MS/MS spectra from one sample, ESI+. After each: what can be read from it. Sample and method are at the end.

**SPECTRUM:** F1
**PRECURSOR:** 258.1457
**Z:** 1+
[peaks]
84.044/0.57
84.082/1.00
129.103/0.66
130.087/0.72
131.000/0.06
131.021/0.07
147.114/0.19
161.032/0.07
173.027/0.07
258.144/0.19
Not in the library, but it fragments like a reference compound (NC(CCCCNC(=O)CCC(N)C(=O)O)C(=O)O) offset by -18.0106 = -H2O. (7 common, 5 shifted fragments) Ion formula C11H20N3O4+. Treat the relationship as a lead only. tR 0.3 min.
Annotated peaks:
84.044: C4H6NO+
84.082: C5H10N+
129.103: C6H13N2O+
130.087: C6H12NO2+
147.114: C6H15N2O2+
258.144: C11H20N3O4+ (precursor)

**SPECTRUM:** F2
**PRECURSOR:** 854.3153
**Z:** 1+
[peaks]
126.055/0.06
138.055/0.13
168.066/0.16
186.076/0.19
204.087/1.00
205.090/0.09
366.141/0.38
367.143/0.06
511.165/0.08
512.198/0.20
[M+H]+ of C32H55NO25: Glycan LNFP I, CC(=O)NC1C(OC2C(O)C(CO)OC(OC3C(CO)OC(O)C(O)C3O)C2O)OC(CO)C(O)C1OC1OC(CO)C(O)C(O)C1OC1OC(C)C(O)C(O)C1O, or an isomer much like it. Likely class: Organooxygen compounds. Confidence 0.97. tR 0.3 min.
Possible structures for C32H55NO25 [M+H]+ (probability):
CC(=O)NC1C(OC2C(CO)OC(OC3C(CO)OC(O)C(O)C3O)C(O)C2O)OC(CO)C(OC2OC(CO)C(O)C(O)C2O)C1OC1OC(C)C(O)C(O)C1O (0.06)
Glycan LNFP III, CC(=O)NC1C(OC2C(O)C(CO)OC(OC3C(CO)OC(O)C(O)C3O)C2O)OC(CO)C(OC2OC(CO)C(O)C(O)C2O)C1OC1OC(C)C(O)C(O)C1O (0.05)
Glycan LNFP I, CC(=O)NC1C(OC2C(O)C(CO)OC(OC3C(CO)OC(O)C(O)C3O)C2O)OC(CO)C(O)C1OC1OC(CO)C(O)C(O)C1OC1OC(C)C(O)C(O)C1O (0.05)
Lacto-N-fucopentaose-2, CC(=O)NC1C(OC2C(O)C(CO)OC(OC(C(O)CO)C(O)C(O)C=O)C2O)OC(CO)C(OC2OC(C)C(O)C(O)C2O)C1OC1OC(CO)C(O)C(O)C1O (0.04)
CC(=O)NC1C(OC2C(O)C(CO)OC(OC3C(CO)OC(O)C(O)C3O)C2O)OC(CO)C(OC2OC(C)C(O)C(O)C2O)C1OC1OC(CO)C(O)C(O)C1O (0.04)
not listed (0.76)
Annotated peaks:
126.055: C6H8NO2+
138.055: C7H8NO2+
168.066: C8H10NO3+
186.076: C8H12NO4+
204.087: C8H14NO5+
366.141: C14H24NO10+
511.165: C20H31O15+
512.198: C20H34NO14+

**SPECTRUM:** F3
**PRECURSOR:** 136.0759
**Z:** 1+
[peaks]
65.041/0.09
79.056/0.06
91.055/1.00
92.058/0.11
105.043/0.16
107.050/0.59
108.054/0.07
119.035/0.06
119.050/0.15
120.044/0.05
The ion is C8H10NO+. May be an in-source fragment. Confidence 1.00. tR 0.4 min.
Annotated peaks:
91.055: C7H7+
107.050: C7H7O+
119.050: C8H7O+
120.044: C7H6NO+

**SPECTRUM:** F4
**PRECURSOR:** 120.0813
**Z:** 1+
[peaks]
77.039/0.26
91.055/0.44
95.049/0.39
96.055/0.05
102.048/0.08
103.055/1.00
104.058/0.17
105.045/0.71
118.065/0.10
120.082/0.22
The ion is C8H10N+. Confidence 1.00. tR 0.5 min.
Annotated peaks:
77.039: C6H5+
91.055: C7H7+
103.055: C8H7+
120.082: C8H10N+ (precursor)

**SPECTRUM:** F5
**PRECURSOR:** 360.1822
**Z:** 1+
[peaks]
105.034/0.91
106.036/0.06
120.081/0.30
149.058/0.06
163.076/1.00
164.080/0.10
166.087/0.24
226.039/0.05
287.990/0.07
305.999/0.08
The ion is C20H26NO5+. Likely class: Benzene and substituted derivatives. Confidence 0.92. tR 0.6 min.
Annotated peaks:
105.034: C7H5O+
163.076: C10H11O2+
166.087: C9H12NO2+

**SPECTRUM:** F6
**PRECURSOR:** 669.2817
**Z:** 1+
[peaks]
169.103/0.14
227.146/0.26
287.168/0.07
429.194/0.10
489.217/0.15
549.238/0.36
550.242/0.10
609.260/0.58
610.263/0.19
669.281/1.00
Formula only (level 4): C36H39F3N2O7, [M+H]+. tR 5.3 min.
Annotated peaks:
489.217: C30H28F3N2O+
609.260: C34H36F3N2O5+
669.281: C36H40F3N2O7+ (precursor)

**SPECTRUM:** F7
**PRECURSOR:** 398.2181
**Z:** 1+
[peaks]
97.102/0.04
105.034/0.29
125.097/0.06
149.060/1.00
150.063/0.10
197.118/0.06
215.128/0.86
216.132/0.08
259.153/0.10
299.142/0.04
Ion C20H32NO7+, likely [M+NH4]+ of C20H28O7; structure open. Likely class: Benzene and substituted derivatives. Confidence 0.96. tR 5.6 min.
Possible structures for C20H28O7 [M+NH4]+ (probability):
O=C(O)CCCCCCCC(=O)OCCOCCOC(=O)c1ccccc1 (in silico) (0.20)
not listed (0.80)
Annotated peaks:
105.034: C7H5O+
125.097: C8H13O+
149.060: C9H9O2+
197.118: C11H17O3+
215.128: C11H19O4+
259.153: C13H23O5+

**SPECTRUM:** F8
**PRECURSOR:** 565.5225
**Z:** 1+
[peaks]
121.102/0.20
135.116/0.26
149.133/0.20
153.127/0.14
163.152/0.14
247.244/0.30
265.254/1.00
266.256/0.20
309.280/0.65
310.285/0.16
The ion is C36H69O4+. Likely class: Fatty Acyls. Confidence 1.00. tR 8.6 min.
Annotated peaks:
121.102: C9H13+
135.116: C10H15+
149.133: C11H17+
153.127: C10H17O+
247.244: C18H31+
265.254: C18H33O+
309.280: C20H37O2+

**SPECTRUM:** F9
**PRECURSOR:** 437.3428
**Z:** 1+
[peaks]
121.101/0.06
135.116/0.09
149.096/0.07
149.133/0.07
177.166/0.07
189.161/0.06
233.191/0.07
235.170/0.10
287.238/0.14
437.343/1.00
The ion is C30H45O2+. Likely class: Prenol lipids. Confidence 1.00. tR 8.9 min.
Possible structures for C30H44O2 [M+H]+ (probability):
CC1CCC2(C)CCC3(C)C(=CC(=O)C4C5(C)C=CC(=O)C(C)(C)C5CCC43C)C2C1C (in silico) (0.07)
CC1(C)CCC2(C)CCC3(C)C(=CC(=O)C4C5(C)C=CC(=O)C(C)(C)C5CCC43C)C2C1 (in silico) (0.04)
not listed (0.89)
Annotated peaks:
121.101: C9H13+
135.116: C10H15+
149.096: C10H13O+
149.133: C11H17+
233.191: C16H25O+
235.170: C15H23O2+
287.238: C20H31O+
437.343: C30H45O2+ (precursor)

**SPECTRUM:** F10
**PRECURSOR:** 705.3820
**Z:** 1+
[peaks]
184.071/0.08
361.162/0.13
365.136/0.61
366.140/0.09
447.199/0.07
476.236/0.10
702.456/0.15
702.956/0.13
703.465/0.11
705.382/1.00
Formula C43H49FN4O4 ([M+H]+), rings plus double bonds: 21. No structure assigned. tR 9.1 min.
Annotated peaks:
184.071: C7H10N3O3+
705.382: C43H50FN4O4+ (precursor)

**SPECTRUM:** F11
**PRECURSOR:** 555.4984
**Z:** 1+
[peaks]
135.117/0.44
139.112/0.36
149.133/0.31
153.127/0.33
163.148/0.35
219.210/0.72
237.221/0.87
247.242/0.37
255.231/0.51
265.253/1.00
Ion C34H67O5+, likely [M+H]+ of C34H66O5; structure open. Likely class: Fatty Acyls. Confidence 0.95. tR 10.1 min.
Annotated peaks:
135.117: C10H15+
139.112: C9H15O+
149.133: C11H17+
153.127: C10H17O+
163.148: C12H19+
219.210: C16H27+
237.221: C16H29O+
247.242: C18H31+
255.231: C16H31O2+
265.253: C18H33O+

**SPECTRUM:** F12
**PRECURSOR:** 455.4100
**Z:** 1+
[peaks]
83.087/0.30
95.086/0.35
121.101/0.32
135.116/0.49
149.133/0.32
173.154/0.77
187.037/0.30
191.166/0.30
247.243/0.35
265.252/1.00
Ion C28H55O4+, likely [M+H]+ of C28H54O4; structure open. Likely class: Fatty Acyls. Confidence 0.99. tR 10.1 min.
Annotated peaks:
83.087: C6H11+
95.086: C7H11+
121.101: C9H13+
135.116: C10H15+
149.133: C11H17+
173.154: C10H21O2+
247.243: C18H31+
265.252: C18H33O+

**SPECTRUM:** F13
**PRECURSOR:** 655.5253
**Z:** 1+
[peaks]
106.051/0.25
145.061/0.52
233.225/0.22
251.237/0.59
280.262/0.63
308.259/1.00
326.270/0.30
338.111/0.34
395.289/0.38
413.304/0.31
Ion C37H71N2O7+, likely [M+H]+ of C37H70N2O7; structure open. Likely class: Carboxylic acids and derivatives. Confidence 0.98. tR 10.3 min.
Possible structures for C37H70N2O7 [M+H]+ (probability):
CC(C)CCCCCCCCCCCC(=O)OC(CCCCCCCCCCCC(C)C)CC(=O)NCC(=O)NC(CO)C(=O)O (0.49)
NAGlySer 15:0/17:0, CCCCCCCCCCCCCCC(=O)OC(CCCCCCCC)CCCCCCCC(=O)NCC(=O)NC(CO)C(=O)O (0.05)
not listed (0.46)
Annotated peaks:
106.051: C3H8NO3+
145.061: C5H9N2O3+
233.225: C17H29+
251.237: C17H31O+
280.262: C18H34NO+
308.259: C19H34NO2+
326.270: C19H36NO3+
395.289: C22H39N2O4+
413.304: C22H41N2O5+

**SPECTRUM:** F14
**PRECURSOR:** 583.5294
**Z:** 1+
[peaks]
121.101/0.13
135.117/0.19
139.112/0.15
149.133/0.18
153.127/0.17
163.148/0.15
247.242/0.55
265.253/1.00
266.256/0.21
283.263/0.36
Ion C36H71O5+, likely [M+H]+ of C36H70O5; structure open. Likely class: Fatty Acyls. Confidence 0.94. tR 10.5 min.
Possible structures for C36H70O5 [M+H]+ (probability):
12-(12-hydroxyoctadecanoyloxy)octadecanoic acid, CCCCCCC(O)CCCCCCCCCCC(=O)OC(CCCCCC)CCCCCCCCCCC(=O)O (0.13)
12-(7-hydroxyoctadecanoyloxy)octadecanoic acid, CCCCCCCCCCCC(O)CCCCCC(=O)OC(CCCCCC)CCCCCCCCCCC(=O)O (0.06)
not listed (0.81)
Annotated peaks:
121.101: C9H13+
135.117: C10H15+
139.112: C9H15O+
149.133: C11H17+
153.127: C10H17O+
163.148: C12H19+
247.242: C18H31+
265.253: C18H33O+
283.263: C18H35O2+

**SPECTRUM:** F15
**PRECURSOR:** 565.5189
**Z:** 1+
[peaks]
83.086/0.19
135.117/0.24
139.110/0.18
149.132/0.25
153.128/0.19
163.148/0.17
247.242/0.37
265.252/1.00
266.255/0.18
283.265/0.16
The ion is C36H69O4+. Likely class: Fatty Acyls. Confidence 1.00. tR 10.5 min.
Annotated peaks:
83.086: C6H11+
135.117: C10H15+
149.132: C11H17+
153.128: C10H17O+
163.148: C12H19+
247.242: C18H31+
265.252: C18H33O+
283.265: C18H35O2+

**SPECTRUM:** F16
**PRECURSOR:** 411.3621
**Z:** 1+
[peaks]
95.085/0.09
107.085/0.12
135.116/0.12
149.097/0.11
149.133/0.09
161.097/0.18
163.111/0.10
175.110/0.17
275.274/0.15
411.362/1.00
The ion is C29H47O+. Likely class: Steroids and steroid derivatives. Confidence 1.00. tR 10.6 min.
Possible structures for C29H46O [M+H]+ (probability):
Stigmasta-4,6-dien-3-one, CCC(CCC(C)C1CCC2C3C=CC4=CC(=O)CCC4(C)C3CCC12C)C(C)C (0.36)
Stigmasta-3,5-dien-7-one, CCC(CCC(C)C1CCC2C3C(=O)C=C4C=CCCC4(C)C3CCC12C)C(C)C (0.06)
not listed (0.58)
Annotated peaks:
95.085: C7H11+
107.085: C8H11+
135.116: C10H15+
149.097: C10H13O+
149.133: C11H17+
161.097: C11H13O+
163.111: C11H15O+
275.274: C20H35+
411.362: C29H47O+ (precursor)

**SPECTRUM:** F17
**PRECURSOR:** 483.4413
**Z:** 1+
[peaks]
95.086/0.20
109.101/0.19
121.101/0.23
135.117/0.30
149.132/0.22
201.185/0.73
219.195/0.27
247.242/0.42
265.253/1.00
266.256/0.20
Ion C30H59O4+, likely [M+H]+ of C30H58O4; structure open. Likely class: Fatty Acyls. Confidence 0.99. tR 10.6 min.
Possible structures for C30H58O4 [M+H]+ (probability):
10-dodecanoyloxyoctadecanoic acid, CCCCCCCCCCCC(=O)OC(CCCCCCCC)CCCCCCCCC(=O)O (0.16)
12-dodecanoyloxyoctadecanoic acid, CCCCCCCCCCCC(=O)OC(CCCCCC)CCCCCCCCCCC(=O)O (0.08)
11-dodecanoyloxyoctadecanoic acid, CCCCCCCCCCCC(=O)OC(CCCCCCC)CCCCCCCCCC(=O)O (0.04)
FAHFA 30:0, CCCCCCCCCCCC(=O)OC(CCCCCCCCC)CCCCCCCC(=O)O (0.04)
13-dodecanoyloxyoctadecanoic acid, CCCCCCCCCCCC(=O)OC(CCCCC)CCCCCCCCCCCC(=O)O (0.03)
not listed (0.65)
Annotated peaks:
95.086: C7H11+
109.101: C8H13+
121.101: C9H13+
135.117: C10H15+
149.132: C11H17+
201.185: C12H25O2+
219.195: C12H27O3+
247.242: C18H31+
265.253: C18H33O+

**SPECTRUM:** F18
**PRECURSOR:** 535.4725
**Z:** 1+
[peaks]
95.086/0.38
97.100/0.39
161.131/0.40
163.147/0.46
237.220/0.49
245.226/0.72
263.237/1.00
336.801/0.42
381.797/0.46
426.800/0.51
The ion is C34H63O4+. Likely class: Fatty Acyls. Confidence 0.98. tR 10.7 min.
Annotated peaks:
95.086: C7H11+
163.147: C12H19+
237.220: C16H29O+
245.226: C18H29+
263.237: C18H31O+

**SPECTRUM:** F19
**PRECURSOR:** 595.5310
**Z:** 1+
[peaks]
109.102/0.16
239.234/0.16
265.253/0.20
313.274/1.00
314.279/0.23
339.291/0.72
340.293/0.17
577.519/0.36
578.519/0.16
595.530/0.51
Ion formula probably C37H71O5+. tR 10.8 min.
Annotated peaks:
109.102: C8H13+
265.253: C18H33O+
313.274: C19H37O3+
339.291: C21H39O3+
577.519: C37H69O4+
595.530: C37H71O5+ (precursor)

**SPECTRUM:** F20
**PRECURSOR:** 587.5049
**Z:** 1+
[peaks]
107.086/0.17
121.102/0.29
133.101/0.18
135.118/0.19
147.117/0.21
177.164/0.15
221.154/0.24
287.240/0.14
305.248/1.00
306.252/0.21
The ion is C38H67O4+. Likely class: Fatty Acyls. Confidence 1.00. tR 11.0 min.
Annotated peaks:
107.086: C8H11+
121.102: C9H13+
133.101: C10H13+
135.118: C10H15+
147.117: C11H15+
177.164: C13H21+
221.154: C14H21O2+
287.240: C20H31O+
305.248: C20H33O2+

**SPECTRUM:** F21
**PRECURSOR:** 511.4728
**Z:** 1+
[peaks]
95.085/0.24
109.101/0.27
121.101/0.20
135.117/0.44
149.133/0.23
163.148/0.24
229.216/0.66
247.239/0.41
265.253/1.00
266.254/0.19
The ion is C32H63O4+. Likely class: Fatty Acyls. Confidence 1.00. tR 11.2 min.
Annotated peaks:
95.085: C7H11+
109.101: C8H13+
121.101: C9H13+
135.117: C10H15+
149.133: C11H17+
163.148: C12H19+
229.216: C14H29O2+
265.253: C18H33O+

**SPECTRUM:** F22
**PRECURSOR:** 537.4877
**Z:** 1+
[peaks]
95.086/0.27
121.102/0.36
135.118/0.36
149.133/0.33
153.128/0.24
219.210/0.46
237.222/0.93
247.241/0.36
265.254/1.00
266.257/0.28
The ion is C34H65O4+. Likely class: Fatty Acyls. Confidence 1.00. tR 11.2 min.
Annotated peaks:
95.086: C7H11+
121.102: C9H13+
135.118: C10H15+
149.133: C11H17+
153.128: C10H17O+
219.210: C16H27+
237.222: C16H29O+
247.241: C18H31+
265.254: C18H33O+

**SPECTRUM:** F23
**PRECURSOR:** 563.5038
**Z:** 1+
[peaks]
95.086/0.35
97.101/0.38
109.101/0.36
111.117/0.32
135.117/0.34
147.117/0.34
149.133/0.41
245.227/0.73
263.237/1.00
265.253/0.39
The ion is C36H67O4+. Likely class: Fatty Acyls. Confidence 1.00. tR 11.3 min.
Annotated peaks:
95.086: C7H11+
97.101: C7H13+
109.101: C8H13+
111.117: C8H15+
135.117: C10H15+
147.117: C11H15+
149.133: C11H17+
245.227: C18H29+
263.237: C18H31O+
265.253: C18H33O+

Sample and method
Species: Homo sapiens
Acquired on: maXis
Preparation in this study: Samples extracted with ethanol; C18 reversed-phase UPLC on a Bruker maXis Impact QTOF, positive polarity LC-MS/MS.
Method: C18 RP-UPLC maXis Impact positive mode
Clinical group: healthy late preterm infant
Material: feces
MassIVE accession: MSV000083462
